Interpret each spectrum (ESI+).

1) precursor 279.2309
41.0380 6.1%
43.0179 1.1%
43.0542 7.4%
45.0334 2.7%
53.0378 2.4%
55.0538 25.2% C4H7+
57.0688 1.2%
65.0389 4.6% C5H5+
67.0538 100.0% C5H7+
69.0695 5.4% C5H9+
79.0538 17.6% C6H7+
81.0702 58.5% C6H9+ (C12H22O2 lost)
91.0535 3.4%
93.0329 1.3%
93.0697 11.7% C7H9+ (C11H22O2 lost)
95.0851 23.1% C7H11+ (C11H20O2 lost)
99.0818 1.4%
107.0848 3.2%
109.0643 1.1%
109.1006 3.1% C8H13+ (C10H18O2 lost)
135.0795 1.6%
137.0612 1.9%
[M+H]+ of FA 18:3, C18H30O2; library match, given at the level the spectrum supports. Belongs to fatty acid. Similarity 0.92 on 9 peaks. RT = 8.4 min

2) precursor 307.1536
41.0382 31.1% C3H5+
55.0540 91.2% C4H7+
69.0695 22.8% C5H9+
79.0539 17.9% C6H7+
91.0538 26.4% C7H7+
103.0536 16.8% C8H7+
117.0694 17.6% C9H9+ (C8H14O5 lost)
119.0492 18.3% C8H7O+ (C9H16O4 lost)
131.0494 21.1% C9H7O+ (C8H16O4 lost)
135.0424 14.6%
145.0667 16.1%
150.0316 15.3% C8H6O3+•
157.0288 19.2%
163.0385 39.8% C9H7O3+ (C8H16O2 lost)
171.0434 15.9%
173.0245 50.3%
174.0315 14.9% C10H6O3+•
175.0394 100.0% C10H7O3+ (C7H16O2 lost)
187.0385 54.8%
189.0547 16.8% C11H9O3+ (C6H14O2 lost)
191.0341 30.1% C10H7O4+ (C7H16O lost)
201.0540 20.7%
Likely formula C17H22O5 ([M+H]+, ion C17H23O5+). RT = 8.4 min.
Possible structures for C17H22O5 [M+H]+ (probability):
CCCCCCCC1CC2=CC(=O)C(C(=O)O)=C(O)C2=CO1: 15%
none of these: 85%

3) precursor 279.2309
55.0543 17.8% C4H7+
57.0711 6.5%
67.0543 82.6% C5H7+
69.0693 11.3% C5H9+
79.0534 6.3% C6H7+
81.0701 100.0% C6H9+ (C12H22O2 lost)
83.0835 5.9%
93.0695 11.0% C7H9+ (C11H22O2 lost)
95.0850 82.1% C7H11+ (C11H20O2 lost)
107.0855 8.9% C8H11+ (C10H20O2 lost)
109.1009 53.7% C8H13+ (C10H18O2 lost)
121.0648 7.5% C8H9O+ (C10H22O lost)
123.0812 11.4% C8H11O+ (C10H20O lost)
123.1169 32.2% C9H15+ (C9H16O2 lost)
135.0791 8.3%
135.1176 7.6% C10H15+ (C8H16O2 lost)
137.0606 33.7%
137.1338 5.5%
149.0954 10.1% C10H13O+ (C8H18O lost)
151.0746 13.8% C9H11O2+ (C9H20 lost)
163.0748 20.4%
177.0910 5.8%
Ion formula C18H31O2+; adduct and structure open. Likely class: Fatty Acyls. RT = 8.4 min

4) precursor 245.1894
41.0378 36.8% C3H5+
43.0178 26.3% C2H3O+
57.0329 39.4% C3H5O+ (C14H20 lost)
65.0389 48.2% C5H5+ (C12H20O lost)
67.0540 29.5% C5H7+ (C12H18O lost)
77.0387 39.8% C6H5+ (C11H20O lost)
79.0540 44.8% C6H7+ (C11H18O lost)
81.0700 15.1% C6H9+ (C11H16O lost)
85.0646 10.7% C5H9O+ (C12H16 lost)
91.0542 100.0% C7H7+ (C10H18O lost)
105.0699 57.4% C8H9+ (C9H16O lost)
107.0846 23.0% C8H11+ (C9H14O lost)
115.0545 13.7% C9H7+ (C8H18O lost)
119.0853 40.0% C9H11+ (C8H14O lost)
128.0618 30.3% C10H8+•
129.0700 20.6% C10H9+ (C7H16O lost)
131.0863 14.5% C10H11+ (C7H14O lost)
141.0677 11.3%
143.0860 61.9% C11H11+ (C6H14O lost)
145.1026 11.3%
158.1075 18.8%
167.0867 11.5%
Likely formula C17H24O ([M+H]+, ion C17H25O+). RT = 8.4 min

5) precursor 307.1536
175.0387 10.3% C10H7O3+ (C7H16O2 lost)
187.0390 3.5%
189.0547 2.5%
191.0335 1.0%
261.1481 1.9%
271.1324 12.5% C17H19O3+ (2 H2O lost)
289.1440 100.0% C17H21O4+ (H2O lost)
Likely formula C17H22O5 ([M+H]+, ion C17H23O5+). RT = 8.4 min

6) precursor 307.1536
41.0380 29.8% C3H5+
43.0542 22.4% C3H7+
55.0537 98.5% C4H7+
57.0695 20.5% C4H9+
69.0698 26.4% C5H9+
79.0540 16.2% C6H7+
81.0700 17.3% C6H9+
91.0538 22.2% C7H7+
119.0477 20.8%
131.0489 20.1% C9H7O+ (C8H16O4 lost)
145.0650 18.2% C10H9O+ (C7H14O4 lost)
150.0309 14.9% C8H6O3+•
157.0284 15.0%
163.0384 35.9% C9H7O3+ (C8H16O2 lost)
173.0227 22.0%
173.0582 16.0%
174.0314 20.2% C10H6O3+•
175.0381 100.0% C10H7O3+ (C7H16O2 lost)
187.0385 74.3%
189.0547 31.7% C11H9O3+ (C6H14O2 lost)
191.0332 23.3% C10H7O4+ (C7H16O lost)
201.0542 36.2%
Likely formula C17H22O5 ([M+H]+, ion C17H23O5+). RT = 8.4 min.
Possible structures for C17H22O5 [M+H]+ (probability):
CCCCCCCC1CC2=CC(=O)C(C(=O)O)=C(O)C2=CO1: 15%
none of these: 85%

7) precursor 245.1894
57.0330 47.7% C3H5O+ (C14H20 lost)
83.0864 9.5% C6H11+ (C11H14O lost)
93.0695 12.9% C7H9+ (C10H16O lost)
107.0847 16.1% C8H11+ (C9H14O lost)
111.0804 25.5% C7H11O+ (C10H14 lost)
119.0841 10.6%
121.1018 11.3% C9H13+ (C8H12O lost)
123.0807 10.6% C8H11O+ (C9H14 lost)
131.0864 17.6%
133.1015 16.2% C10H13+ (C7H12O lost)
135.1155 15.8%
137.0960 18.1% C9H13O+ (C8H12 lost)
159.1153 10.4%
161.1319 9.2% C12H17+ (C5H8O lost)
171.1165 9.9% C13H15+ (C4H10O lost)
173.1318 97.1% C13H17+ (C4H8O lost)
175.1120 11.5% C12H15O+ (C5H10 lost)
185.1312 18.5%
187.1500 30.5%
189.1631 10.3% C14H21+ (C3H4O lost)
227.1776 19.5%
245.1902 100.0% C17H25O+ precursor
Ion formula C17H25O+; adduct and structure open. RT = 8.4 min

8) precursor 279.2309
67.0534 17.2% C5H7+
69.0695 14.9% C5H9+
81.0700 29.7% C6H9+ (C12H22O2 lost)
95.0849 18.2% C7H11+ (C11H20O2 lost)
97.1005 13.7% C7H13+ (C11H18O2 lost)
109.1006 31.0% C8H13+ (C10H18O2 lost)
111.0822 8.0%
123.0779 13.3%
123.1169 54.7% C9H15+ (C9H16O2 lost)
133.1006 9.9% C10H13+ (C8H18O2 lost)
137.0610 13.7%
145.1024 15.2%
147.1161 9.7% C11H15+ (C7H16O2 lost)
149.0946 12.7%
153.0905 13.9% C9H13O2+ (C9H18 lost)
173.1316 8.5%
181.0825 10.1%
223.1669 15.4%
249.1811 26.0%
261.1848 17.7%
261.2212 11.5% C18H29O+ (H2O lost)
279.2305 100.0% C18H31O2+ precursor
Ion formula C18H31O2+; adduct and structure open. RT = 8.4 min

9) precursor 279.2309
51.0210 8.0%
57.0322 11.8%
57.0692 25.7% C4H9+
67.0536 100.0% C5H7+
69.0691 12.4% C5H9+
81.0700 65.5% C6H9+ (C12H22O2 lost)
83.0859 6.5% C6H11+ (C12H20O2 lost)
95.0847 68.1% C7H11+ (C11H20O2 lost)
97.1014 8.2% C7H13+ (C11H18O2 lost)
107.0871 10.9%
109.1006 64.6% C8H13+ (C10H18O2 lost)
123.0776 13.6%
123.1166 20.5% C9H15+ (C9H16O2 lost)
135.0794 16.2% C9H11O+ (C9H20O lost)
137.0592 36.7% C8H9O2+ (C10H22 lost)
137.0945 7.2%
147.1167 12.0% C11H15+ (C7H16O2 lost)
149.1341 6.9%
151.0746 8.1% C9H11O2+ (C9H20 lost)
159.1185 6.6%
163.0752 8.8%
177.1640 11.8% C13H21+ (C5H10O2 lost)
Ion formula C18H31O2+; adduct and structure open. Likely class: Fatty Acyls. RT = 8.4 min

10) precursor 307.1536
97.1001 1.6%
175.0381 14.8% C10H7O3+ (C7H16O2 lost)
187.0384 2.6%
189.0542 2.1%
191.0328 2.3%
201.0519 2.9%
203.0700 1.2%
215.0687 1.0%
271.1321 14.8% C17H19O3+ (2 H2O lost)
289.1435 100.0% C17H21O4+ (H2O lost)
290.1483 1.1%
Likely formula C17H22O5 ([M+H]+, ion C17H23O5+). RT = 8.5 min

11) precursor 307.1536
41.0377 30.7% C3H5+
43.0542 16.7% C3H7+
55.0536 100.0% C4H7+
67.0534 13.3% C5H7+
69.0694 16.8% C5H9+
91.0544 17.1% C7H7+
93.0697 11.5% C7H9+
103.0539 10.8% C8H7+
105.0699 12.0% C8H9+
115.0534 13.6% C9H7+ (C8H16O5 lost)
119.0492 25.3% C8H7O+ (C9H16O4 lost)
131.0484 16.8% C9H7O+ (C8H16O4 lost)
157.0291 16.8%
159.0444 17.7% C10H7O2+ (C7H16O3 lost)
163.0372 38.2%
173.0235 32.2%
174.0291 13.9%
175.0384 75.6% C10H7O3+ (C7H16O2 lost)
187.0389 55.6%
189.0527 20.5%
191.0338 26.3% C10H7O4+ (C7H16O lost)
201.0532 14.7%
Likely formula C17H22O5 ([M+H]+, ion C17H23O5+). RT = 8.5 min.
Possible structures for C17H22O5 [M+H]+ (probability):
CCCCCCCC1CC2=CC(=O)C(C(=O)O)=C(O)C2=CO1: 15%
none of these: 85%

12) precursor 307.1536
41.0377 17.3% C3H5+
55.0535 68.8% C4H7+
68.9967 13.5% C3HO2+
69.0686 24.7%
81.0697 15.6% C6H9+
91.0535 25.2% C7H7+
105.0696 14.4% C8H9+
107.0487 12.5% C7H7O+
119.0496 21.7% C8H7O+ (C9H16O4 lost)
131.0479 23.7%
135.0433 11.2% C8H7O2+ (C9H16O3 lost)
148.0524 10.4% C9H8O2+•
157.0287 10.7%
162.0311 12.2% C9H6O3+•
163.0398 26.2% C9H7O3+ (C8H16O2 lost)
173.0225 27.9%
174.0311 10.8% C10H6O3+•
175.0386 100.0% C10H7O3+ (C7H16O2 lost)
187.0389 50.9%
189.0544 18.7% C11H9O3+ (C6H14O2 lost)
191.0339 33.2% C10H7O4+ (C7H16O lost)
201.0538 21.4%
Likely formula C17H22O5 ([M+H]+, ion C17H23O5+). RT = 8.5 min.
Possible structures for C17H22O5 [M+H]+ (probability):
CCCCCCCC1CC2=CC(=O)C(C(=O)O)=C(O)C2=CO1: 15%
none of these: 85%

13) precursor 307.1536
109.1004 1.1%
175.0393 12.9% C10H7O3+ (C7H16O2 lost)
187.0398 5.2%
189.0527 3.3%
191.0338 1.0%
201.0544 1.3%
247.1325 1.1%
261.1485 1.4%
271.1330 11.2% C17H19O3+ (2 H2O lost)
289.1429 100.0% C17H21O4+ (H2O lost)
290.1483 1.2%
Likely formula C17H22O5 ([M+H]+, ion C17H23O5+). RT = 8.5 min

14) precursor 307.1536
41.0378 14.3% C3H5+
43.0539 28.3% C3H7+
55.0537 100.0% C4H7+
68.9977 14.6% C3HO2+
69.0688 35.8% C5H9+
79.0538 18.8% C6H7+
81.0698 15.2% C6H9+
91.0535 21.0% C7H7+
119.0490 14.5% C8H7O+ (C9H16O4 lost)
131.0487 18.3% C9H7O+ (C8H16O4 lost)
133.0647 15.9% C9H9O+ (C8H14O4 lost)
147.0439 24.3% C9H7O2+ (C8H16O3 lost)
157.0282 26.2%
163.0391 30.5% C9H7O3+ (C8H16O2 lost)
173.0242 41.9%
174.0291 14.6%
175.0379 96.5% C10H7O3+ (C7H16O2 lost)
187.0380 63.8%
189.0552 23.2% C11H9O3+ (C6H14O2 lost)
191.0330 15.6% C10H7O4+ (C7H16O lost)
201.0534 23.1%
289.1443 14.6% C17H21O4+ (H2O lost)
Likely formula C17H22O5 ([M+H]+, ion C17H23O5+). RT = 8.5 min.
Possible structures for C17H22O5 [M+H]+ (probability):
CCCCCCCC1CC2=CC(=O)C(C(=O)O)=C(O)C2=CO1: 15%
none of these: 85%

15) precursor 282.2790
41.0378 28.4% C3H5+
43.0541 58.9% C3H7+
44.0124 9.4% CH2NO+
55.0170 6.1% C3H3O+
55.0539 100.0% C4H7+
57.0692 45.3% C4H9+
67.0532 12.6% C5H7+
69.0694 46.3% C5H9+
71.0851 5.1% C5H11+
72.0445 3.2%
72.0807 2.1%
79.0542 6.5% C6H7+
81.0699 8.3% C6H9+
83.0488 2.7%
83.0853 8.3% C6H11+ (C12H25NO lost)
86.0587 3.8%
91.0534 1.5%
93.0696 8.9% C7H9+ (C11H27NO lost)
95.0853 6.8% C7H11+ (C11H25NO lost)
97.0644 5.0% C6H9O+ (C12H27N lost)
97.1004 2.3%
107.0848 5.9% C8H11+ (C10H25NO lost)
Ion formula C18H36NO+; adduct and structure open. RT = 8.5 min

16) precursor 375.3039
57.0682 24.2%
67.0526 11.9%
69.0695 19.9% C5H9+
81.0698 4.7% C6H9+
119.0846 3.4% C9H11+
125.1331 44.7% C9H17+
127.1476 6.2% C9H19+
135.1147 4.4%
155.0853 10.7% C12H11+
157.1019 30.2% C12H13+
203.1814 5.2%
208.1180 7.1%
217.1936 9.1%
225.1614 6.3%
235.1443 9.5%
247.1493 3.8%
249.1636 62.7% C19H21+ (C9H18 lost)
250.1741 16.0%
251.1792 38.1% C19H23+ (C9H16 lost)
267.2137 6.9%
305.2262 25.2% C23H29+ (C5H10 lost)
375.3046 100.0% C28H39+ precursor
Ion formula C28H39+; adduct and structure open. RT = 8.5 min

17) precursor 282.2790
41.0378 45.6% C3H5+
43.0539 69.3% C3H7+
44.0124 16.7% CH2NO+
53.0379 2.9%
55.0171 9.0% C3H3O+
55.0537 100.0% C4H7+
57.0693 47.2% C4H9+
67.0533 15.1% C5H7+
69.0693 65.1% C5H9+
71.0850 7.4% C5H11+
72.0448 6.1% C3H6NO+
79.0538 16.2% C6H7+
81.0700 14.9% C6H9+
83.0487 3.3%
83.0859 11.5% C6H11+ (C12H25NO lost)
86.0601 4.5% C4H8NO+ (C14H28 lost)
91.0535 8.8% C7H7+ (C11H29NO lost)
93.0699 15.3% C7H9+ (C11H27NO lost)
95.0849 7.0% C7H11+ (C11H25NO lost)
97.0649 5.3% C6H9O+ (C12H27N lost)
97.1011 5.6% C7H13+ (C11H23NO lost)
107.0850 4.6% C8H11+ (C10H25NO lost)
Likely formula C18H35NO ([M+H]+, ion C18H36NO+). RT = 8.6 min

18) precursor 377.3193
57.0699 26.5% C4H9+
69.0695 100.0% C5H9+
71.0855 6.8% C5H11+
81.0695 11.0% C6H9+
83.0852 20.0% C6H11+
95.0852 8.8% C7H11+
107.0848 7.5% C8H11+
109.1002 6.4% C8H13+
125.1327 6.9% C9H17+
133.0995 6.5%
145.0999 10.3%
147.1162 6.6% C11H15+
157.1013 30.0% C12H13+
159.1165 30.6% C12H15+
169.1016 8.9% C13H13+
171.1160 6.9% C13H15+
197.1331 7.9% C15H17+ (C13H24 lost)
211.1477 8.9% C16H19+ (C12H22 lost)
237.1626 7.1% C18H21+ (C10H20 lost)
251.1793 22.5% C19H23+ (C9H18 lost)
252.1851 11.3%
377.3199 27.5% C28H41+ precursor
Ion formula C28H41+; adduct and structure open. RT = 8.6 min

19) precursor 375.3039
57.0686 27.2%
67.0528 8.4%
69.0695 100.0% C5H9+
71.0850 5.9% C5H11+
83.0843 19.2%
125.1327 10.6% C9H17+
135.1140 7.1%
155.0855 13.4% C12H11+
157.1015 20.1% C12H13+
169.1015 7.6% C13H13+
182.1065 7.7%
183.1169 10.8% C14H15+ (C14H24 lost)
193.1021 8.2%
195.1149 5.5%
197.1299 6.0%
207.1173 6.6% C16H15+ (C12H24 lost)
221.1325 7.0% C17H17+ (C11H22 lost)
235.1488 10.4% C18H19+ (C10H20 lost)
249.1637 28.7% C19H21+ (C9H18 lost)
250.1716 25.2% C19H22+•
251.1756 8.2%
375.3048 23.7% C28H39+ precursor
Ion formula C28H39+; adduct and structure open. RT = 8.6 min

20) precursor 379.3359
57.0694 29.7% C4H9+
67.0538 6.4% C5H7+
69.0695 65.3% C5H9+
81.0697 3.7% C6H9+
83.0854 26.2% C6H11+
109.1012 4.3% C8H13+
123.1159 3.6% C9H15+
125.1328 31.9% C9H17+
133.1011 4.7% C10H13+
145.1015 16.6% C11H13+
147.1164 3.6% C11H15+
159.1167 11.3% C12H15+
161.1318 4.2% C12H17+
173.1315 4.0% C13H17+
185.1322 4.3% C14H17+ (C14H26 lost)
199.1475 4.3% C15H19+ (C13H24 lost)
201.1634 5.1% C15H21+ (C13H22 lost)
253.1945 18.9% C19H25+ (C9H18 lost)
255.2109 3.9% C19H27+ (C9H16 lost)
295.2412 9.5% C22H31+ (C6H12 lost)
309.2583 10.6% C23H33+ (C5H10 lost)
379.3358 100.0% C28H43+ precursor
Ion formula C28H43+; adduct and structure open. Likely class: Steroids and steroid derivatives. RT = 8.6 min.
Possible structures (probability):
Ergosterol, CC(C)C(C)C=CC(C)C1CCC2C3=CC=C4CC(O)CCC4(C)C3CCC21C as [M+H-H2O]+: 26%
CC(C)C(C)C=CC(C)C1CCC2C3C(O)C=C4CC(O)CCC4(C)C3CCC12C as [M+H-2H2O]+: 8%
CC1=C(C=CC2=CCCC3(C)C2CCC3C(C)C=CC(C)C(C)C)CC(O)CC1 as [M+H-H2O]+: 4%
ergosta-7,22-diene-3beta,6beta-diol, CC(C)C(C)C=CC(C)C1CCC2C3=CC(O)C4CC(O)CCC4(C)C3CCC21C as [M+H-2H2O]+: 3%
none of these: 59%

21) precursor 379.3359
57.0694 25.2% C4H9+
67.0543 2.9%
69.0696 100.0% C5H9+
81.0699 5.8% C6H9+
83.0854 20.6% C6H11+
95.0852 4.8% C7H11+
107.0853 3.3%
109.1007 2.9%
121.1007 3.7%
123.1159 4.7% C9H15+
125.1319 5.8% C9H17+
133.1010 3.2%
145.1012 7.8% C11H13+
147.1161 4.5% C11H15+
159.1163 10.3% C12H15+
161.1323 2.6%
173.1327 3.7%
199.1479 3.9%
213.1638 2.8%
253.1957 5.0% C19H25+ (C9H18 lost)
309.2587 2.6%
379.3347 4.9% C28H43+ precursor
Ion formula C28H43+; adduct and structure open. Likely class: Steroids and steroid derivatives. RT = 8.6 min.
Possible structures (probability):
Ergosterol, CC(C)C(C)C=CC(C)C1CCC2C3=CC=C4CC(O)CCC4(C)C3CCC21C as [M+H-H2O]+: 26%
CC(C)C(C)C=CC(C)C1CCC2C3C(O)C=C4CC(O)CCC4(C)C3CCC12C as [M+H-2H2O]+: 8%
CC1=C(C=CC2=CCCC3(C)C2CCC3C(C)C=CC(C)C(C)C)CC(O)CC1 as [M+H-H2O]+: 4%
ergosta-7,22-diene-3beta,6beta-diol, CC(C)C(C)C=CC(C)C1CCC2C3=CC(O)C4CC(O)CCC4(C)C3CCC21C as [M+H-2H2O]+: 3%
none of these: 59%

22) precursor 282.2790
41.0379 36.2% C3H5+
43.0540 61.3% C3H7+
44.0121 15.2% CH2NO+
55.0175 8.6% C3H3O+
55.0540 100.0% C4H7+
57.0697 31.5% C4H9+
58.0646 3.7%
67.0536 18.2% C5H7+
69.0693 50.7% C5H9+
71.0852 8.3% C5H11+
72.0442 6.3% C3H6NO+
79.0539 12.0% C6H7+
81.0701 12.0% C6H9+
83.0860 15.6% C6H11+ (C12H25NO lost)
86.0592 6.9% C4H8NO+ (C14H28 lost)
93.0696 8.9% C7H9+ (C11H27NO lost)
95.0848 3.8%
97.0644 6.0% C6H9O+ (C12H27N lost)
97.1002 3.6%
100.0752 4.7% C5H10NO+ (C13H26 lost)
107.0848 3.8%
109.1007 4.4% C8H13+ (C10H23NO lost)
Likely formula C18H35NO ([M+H]+, ion C18H36NO+). RT = 8.6 min

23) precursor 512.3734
41.0376 5.9% C3H5+
43.0541 4.6% C3H7+
55.0535 6.8% C4H7+
57.0691 15.2% C4H9+
69.0693 100.0% C5H9+
81.0697 16.5% C6H9+
83.0854 16.7% C6H11+
88.0388 4.9% C3H6NO2+
93.0695 8.8% C7H9+
95.0849 13.9% C7H11+
105.0695 8.8% C8H9+
107.0847 12.8% C8H11+
109.1007 5.0% C8H13+
119.0847 8.1% C9H11+
121.1005 8.3% C9H13+
131.0847 5.1% C10H11+
133.1010 8.9% C10H13+
145.1003 7.9% C11H13+
147.1163 8.3% C11H15+
157.1013 4.3% C12H13+
159.1159 15.1% C12H15+
161.1312 4.3%
Ion formula C32H50NO4+; adduct and structure open. Likely class: Steroids and steroid derivatives. RT = 8.6 min

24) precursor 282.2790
41.0377 50.5% C3H5+
43.0160 6.5%
43.0539 100.0% C3H7+
44.0122 27.1% CH2NO+
55.0170 14.9% C3H3O+
55.0537 98.5% C4H7+
57.0690 56.5% C4H9+
58.0647 5.6% C3H8N+
67.0532 15.8%
69.0691 64.5% C5H9+
71.0860 8.3% C5H11+
72.0440 7.7% C3H6NO+
72.0802 5.0% C4H10N+
79.0540 10.1% C6H7+
81.0698 13.5% C6H9+
83.0852 12.6% C6H11+ (C12H25NO lost)
86.0595 4.9% C4H8NO+ (C14H28 lost)
86.0965 3.7%
93.0699 14.2% C7H9+ (C11H27NO lost)
95.0860 8.4% C7H11+ (C11H25NO lost)
97.0651 5.5% C6H9O+ (C12H27N lost)
107.0844 6.2%
Likely formula C18H35NO ([M+H]+, ion C18H36NO+). RT = 8.6 min

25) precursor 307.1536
57.0188 1.7%
57.0684 1.2%
91.0533 1.3%
97.1000 1.8%
175.0372 10.5%
187.0369 6.0%
188.0446 1.2%
189.0550 3.3%
193.0488 2.1%
194.0538 2.1%
201.0547 2.4%
203.1456 1.2%
247.1329 1.5%
259.1472 1.8%
261.1485 2.7%
271.1313 11.8% C17H19O3+ (2 H2O lost)
289.1435 100.0% C17H21O4+ (H2O lost)
289.2529 1.1%
Likely formula C17H22O5 ([M+H]+, ion C17H23O5+). RT = 8.6 min

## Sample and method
Species: Penicillium atrosanguineum
Instrument: 6545 Q-TOF LC/MS
Preparation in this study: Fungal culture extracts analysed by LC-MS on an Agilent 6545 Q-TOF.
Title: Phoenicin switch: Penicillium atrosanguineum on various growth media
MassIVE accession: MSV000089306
